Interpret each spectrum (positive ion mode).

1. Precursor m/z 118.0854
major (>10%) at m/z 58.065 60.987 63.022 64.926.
The ion is C5H12NO2+. Retention time: 9 s.
Assigned peaks: 58.065 = C3H8N+ (C2H4O2 lost)

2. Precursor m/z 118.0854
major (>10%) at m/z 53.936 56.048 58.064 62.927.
The ion is C5H12NO2+. Retention time: 33 s.
Assigned peaks: 58.064 = C3H8N+ (C2H4O2 lost); 56.048 = C3H6N+ (C2H6O2 lost)

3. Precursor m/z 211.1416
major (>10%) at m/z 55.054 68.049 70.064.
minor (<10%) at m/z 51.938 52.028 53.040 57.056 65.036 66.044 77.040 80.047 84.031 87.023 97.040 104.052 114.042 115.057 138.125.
Ion C11H19N2O2+, likely [M+H]+ of C11H18N2O2; structure open. Retention time: 69 s.
Assigned peaks: 97.040 = C4H5N2O+; 77.040 = C6H5+; 70.064 = C4H8N+; 68.049 = C4H6N+; 55.054 = C4H7+
Ranked candidates for C11H18N2O2 [M+H]+: 0.22 Cyclo(proline-leucine), CC(C)CC1NC(=O)C2CCCN2C1=O; 0.78 something else

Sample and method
Species: Antarctic bacteria
Acquired on: Agilent QTOF
Preparation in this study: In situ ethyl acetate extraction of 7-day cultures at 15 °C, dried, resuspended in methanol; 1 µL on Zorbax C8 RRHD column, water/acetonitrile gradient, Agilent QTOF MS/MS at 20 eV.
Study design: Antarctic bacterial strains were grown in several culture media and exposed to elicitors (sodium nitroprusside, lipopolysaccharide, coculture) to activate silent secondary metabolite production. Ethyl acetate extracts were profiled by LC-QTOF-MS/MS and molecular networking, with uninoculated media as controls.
Medium: ES
Data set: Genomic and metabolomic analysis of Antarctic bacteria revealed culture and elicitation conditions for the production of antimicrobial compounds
